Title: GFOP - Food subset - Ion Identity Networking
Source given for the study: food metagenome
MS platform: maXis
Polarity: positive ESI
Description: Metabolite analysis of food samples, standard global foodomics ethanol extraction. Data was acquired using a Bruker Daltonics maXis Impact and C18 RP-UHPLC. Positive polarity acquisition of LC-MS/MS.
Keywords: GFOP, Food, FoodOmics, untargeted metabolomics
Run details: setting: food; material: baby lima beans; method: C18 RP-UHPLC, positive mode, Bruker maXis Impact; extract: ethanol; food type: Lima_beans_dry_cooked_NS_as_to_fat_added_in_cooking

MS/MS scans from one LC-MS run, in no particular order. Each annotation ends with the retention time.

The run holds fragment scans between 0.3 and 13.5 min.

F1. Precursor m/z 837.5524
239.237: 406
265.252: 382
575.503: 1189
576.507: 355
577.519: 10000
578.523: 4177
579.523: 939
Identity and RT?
C43H82O13P+; most likely C43H81O13P as [M+H]+. No structure assigned. Likely class: Glycerophospholipids. (p = 0.99). RT = 7.9 min.
Peak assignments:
  239.237 C16H31O+
  575.503 C37H67O4+
  577.519 C37H69O4+

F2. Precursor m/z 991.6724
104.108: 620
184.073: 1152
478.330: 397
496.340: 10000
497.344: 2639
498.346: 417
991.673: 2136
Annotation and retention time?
The ion is C48H101N2O14P2+. Likely class: Glycerophospholipids. (p = 0.98). RT = 7.0 min.
Peak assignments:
  104.108 C5H14NO+
  184.073 C5H15NO4P+
  496.340 C24H51NO7P+
  991.673 precursor

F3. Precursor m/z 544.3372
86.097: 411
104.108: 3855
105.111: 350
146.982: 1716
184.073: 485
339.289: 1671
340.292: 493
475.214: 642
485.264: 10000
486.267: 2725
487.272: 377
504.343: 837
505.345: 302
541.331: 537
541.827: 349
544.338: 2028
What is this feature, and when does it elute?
C26H52NNaO7P+; most likely C26H52NO7P as [M+Na]+. No structure assigned. Likely class: Glycerophospholipids. (p = 0.99). RT = 7.2 min.
Peak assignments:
  86.097 C5H12N+
  104.108 C5H14NO+
  146.982 C2H5NaO4P+
  339.289 C21H39O3+
  485.264 C23H43NaO7P+ (C3H9N lost)
  544.338 precursor

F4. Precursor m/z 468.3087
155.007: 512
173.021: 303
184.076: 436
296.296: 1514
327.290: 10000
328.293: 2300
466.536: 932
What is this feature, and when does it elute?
LPE 17:0, C22H46NO7P, [M+H]+; lysophosphatidylethanolamine by its class-specific fragments. RT = 7.3 min.
Peak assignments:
  327.290 C20H39O3+

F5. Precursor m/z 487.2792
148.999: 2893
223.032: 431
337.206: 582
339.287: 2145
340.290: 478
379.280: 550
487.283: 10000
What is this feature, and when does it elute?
C23H45NaO7P+; most likely C23H45O7P as [M+Na]+. No structure assigned. Likely class: Glycerophospholipids. (p = 0.95). RT = 8.1 min.
Peak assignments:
  339.287 C19H40NaO3+
  487.283 precursor
Structure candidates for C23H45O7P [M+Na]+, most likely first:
  CCCCCCCCC=CCCCCCCCC(=O)OCC(O)COP(=O)(O)OCC (0.45)
  CCCCCCCCC=CCCCCCCCC(=O)OCC(O)COP(=O)(OC)OC (0.25)
  not listed (0.30)

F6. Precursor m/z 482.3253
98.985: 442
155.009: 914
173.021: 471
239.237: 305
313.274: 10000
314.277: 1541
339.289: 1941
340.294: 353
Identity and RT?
The ion is C23H49NO7P+. Likely class: Glycerophospholipids. (p = 0.95). RT = 7.1 min.
Peak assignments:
  98.985 H4O4P+
  173.021 C3H10O6P+
  313.274 C19H37O3+
  339.289 C21H39O3+

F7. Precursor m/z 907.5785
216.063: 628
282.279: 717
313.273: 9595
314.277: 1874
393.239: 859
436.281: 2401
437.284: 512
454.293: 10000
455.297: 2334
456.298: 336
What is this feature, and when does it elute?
The ion is C42H89N2O14P2+. Likely class: Glycerophospholipids. (p = 1.00). RT = 7.0 min.
Peak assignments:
  216.063 C5H15NO6P+
  282.279 C18H36NO+
  313.273 C19H37O3+
  393.239 C21H33N2O5+
  436.281 C21H43NO6P+
  454.293 C21H45NO7P+

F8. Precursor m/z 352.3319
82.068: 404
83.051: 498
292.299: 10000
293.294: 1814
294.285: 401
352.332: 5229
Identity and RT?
The ion is C21H42N3O+. (p = 0.93). RT = 8.4 min.
Peak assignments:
  292.299 C20H38N+ (CH4N2O lost)
  293.294 C19H37N2+ (C2H5NO lost)
  352.332 precursor

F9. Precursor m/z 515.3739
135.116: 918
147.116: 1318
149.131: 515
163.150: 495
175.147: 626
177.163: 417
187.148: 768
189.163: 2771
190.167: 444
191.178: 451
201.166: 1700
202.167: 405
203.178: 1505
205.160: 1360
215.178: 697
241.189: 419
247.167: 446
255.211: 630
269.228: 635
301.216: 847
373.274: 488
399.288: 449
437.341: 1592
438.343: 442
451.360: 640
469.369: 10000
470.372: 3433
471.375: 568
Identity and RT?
C32H51O5+; most likely C32H50O5 as [M+H]+. No structure assigned. (p = 0.95). RT = 8.7 min.
Peak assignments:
  135.116 C10H15+
  175.147 C13H19+
  187.148 C14H19+
  189.163 C14H21+
  255.211 C19H27+
  301.216 C20H29O2+
  373.274 C24H37O3+
  399.288 C26H39O3+
  437.341 C30H45O2+ (C2H6O3 lost)
  469.369 C31H49O3+ (CH2O2 lost)

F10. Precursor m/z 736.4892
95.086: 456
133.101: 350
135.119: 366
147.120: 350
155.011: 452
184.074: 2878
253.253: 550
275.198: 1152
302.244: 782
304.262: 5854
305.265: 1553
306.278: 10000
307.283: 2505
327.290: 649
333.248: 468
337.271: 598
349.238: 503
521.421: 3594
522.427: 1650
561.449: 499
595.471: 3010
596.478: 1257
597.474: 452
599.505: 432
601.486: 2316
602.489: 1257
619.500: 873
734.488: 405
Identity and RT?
Level 4: C41H71NO8P+. RT = 8.9 min.
Peak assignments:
  95.086 C7H11+
  155.011 C3H8O5P+
  184.074 C5H15NO4P+
  253.253 C17H33O+
  306.278 C20H36NO+
  327.290 C20H39O3+
  349.238 C21H33O4+
  521.421 C32H57O5+
  599.505 C39H67O4+

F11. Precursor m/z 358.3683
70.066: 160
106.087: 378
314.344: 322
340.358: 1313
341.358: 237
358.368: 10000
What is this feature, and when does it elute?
The ion is C22H48NO2+. (p = 1.00). RT = 8.4 min.
Peak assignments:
  340.358 C22H46NO+ (H2O lost)
  358.368 precursor

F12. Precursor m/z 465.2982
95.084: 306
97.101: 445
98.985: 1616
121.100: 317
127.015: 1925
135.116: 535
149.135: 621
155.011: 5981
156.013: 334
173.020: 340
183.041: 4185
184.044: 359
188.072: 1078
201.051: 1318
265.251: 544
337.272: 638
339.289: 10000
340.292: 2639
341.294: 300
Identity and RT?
C23H46O7P+; most likely C23H45O7P as [M+H]+. No structure assigned. Likely class: Glycerophospholipids. (p = 0.96). RT = 8.0 min.
Peak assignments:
  97.101 C7H13+
  98.985 H4O4P+
  127.015 C2H8O4P+
  135.116 C10H15+
  155.011 C3H8O5P+
  183.041 C5H12O5P+
  339.289 C21H39O3+
Structure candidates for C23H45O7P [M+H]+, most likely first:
  CCCCCCCCC=CCCCCCCCC(=O)OCC(O)COP(=O)(O)OCC (0.48)
  CCCCCCCCC=CCCCCCCCC(=O)OCC(O)COP(=O)(OC)OC (0.19)
  not listed (0.33)

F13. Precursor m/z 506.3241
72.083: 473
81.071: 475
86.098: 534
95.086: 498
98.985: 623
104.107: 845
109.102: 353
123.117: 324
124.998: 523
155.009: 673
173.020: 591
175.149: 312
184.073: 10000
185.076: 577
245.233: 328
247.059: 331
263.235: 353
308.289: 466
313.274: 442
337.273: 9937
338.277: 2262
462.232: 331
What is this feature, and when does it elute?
lysophosphatidylcholine; LPC 17:2; C25H48NO7P; [M+H]+. RT = 6.9 min.
Peak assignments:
  81.071 C6H9+
  95.086 C7H11+
  98.985 H4O4P+
  104.107 C5H14NO+
  184.073 C5H15NO4P+
  313.274 C19H37O3+
  337.273 C21H37O3+

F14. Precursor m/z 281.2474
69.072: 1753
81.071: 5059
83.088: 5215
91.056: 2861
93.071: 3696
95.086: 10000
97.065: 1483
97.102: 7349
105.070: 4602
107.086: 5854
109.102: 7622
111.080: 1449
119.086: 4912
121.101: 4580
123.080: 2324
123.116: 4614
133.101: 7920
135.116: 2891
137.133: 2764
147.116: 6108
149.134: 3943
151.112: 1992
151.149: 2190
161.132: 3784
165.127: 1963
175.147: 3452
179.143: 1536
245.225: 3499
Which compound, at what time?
The ion is C18H33O2+. Likely class: Fatty Acyls. (p = 1.00). RT = 8.6 min.
Peak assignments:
  93.071 C7H9+
  95.086 C7H11+
  97.065 C6H9O+
  97.102 C7H13+
  105.070 C8H9+
  107.086 C8H11+
  109.102 C8H13+
  111.080 C7H11O+
  119.086 C9H11+
  121.101 C9H13+
  123.080 C8H11O+
  123.116 C9H15+
  133.101 C10H13+
  135.116 C10H15+
  137.133 C10H17+
  147.116 C11H15+
  151.112 C10H15O+
  165.127 C11H17O+
  179.143 C12H19O+

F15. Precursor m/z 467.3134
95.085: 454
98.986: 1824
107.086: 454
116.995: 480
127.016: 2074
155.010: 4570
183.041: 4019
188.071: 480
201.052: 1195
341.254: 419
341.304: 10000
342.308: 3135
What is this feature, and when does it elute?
C23H48O7P+; most likely C23H47O7P as [M+H]+. No structure assigned. Likely class: Glycerophospholipids. (p = 0.92). RT = 8.8 min.
Peak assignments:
  95.085 C7H11+
  107.086 C8H11+
  127.016 C2H8O4P+
  155.010 C3H8O5P+
  201.052 C5H14O6P+
  341.304 C21H41O3+
Structure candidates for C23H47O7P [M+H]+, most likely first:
  CCCCCCCCCCCCCCCCCC(=O)OCC(O)COP(=O)(O)OCC (in silico) (0.20)
  not listed (0.80)

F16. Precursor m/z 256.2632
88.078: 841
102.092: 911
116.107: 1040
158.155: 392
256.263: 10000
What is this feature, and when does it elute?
C16H34NO+; most likely C16H33NO as [M+H]+. No structure assigned. (p = 0.91). RT = 8.4 min.
Peak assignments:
  102.092 C5H12NO+
  116.107 C6H14NO+
  158.155 C9H20NO+ (C7H14 lost)
  256.263 precursor
Structure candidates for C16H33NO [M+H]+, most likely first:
  N-heptylnonanamide, CCCCCCCCC(=O)NCCCCCCC (0.36)
  N-heptyl-7-methyloctanamide, CCCCCCCNC(=O)CCCCCC(C)C (0.07)
  Palmitamide, CCCCCCCCCCCCCCCC(N)=O (0.07)
  N-tetradecylacetamide, CCCCCCCCCCCCCCNC(C)=O (0.05)
  N-dodecylbutanamide, CCCCCCCCCCCCNC(=O)CCC (0.05)
  not listed (0.40)

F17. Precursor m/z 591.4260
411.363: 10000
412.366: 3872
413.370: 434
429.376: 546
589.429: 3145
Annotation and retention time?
C35H59O7+; most likely C35H58O7 as [M+H]+. No structure assigned. (p = 0.95). RT = 8.5 min.
Peak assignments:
  411.363 C29H47O+
Structure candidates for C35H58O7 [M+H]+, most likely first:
  CCC(CCC(C)C1CCC2C3C(=O)C=C4CC(OC5OC(CO)C(O)C(O)C5O)CCC4(C)C3CCC12C)C(C)C (0.47)
  not listed (0.53)
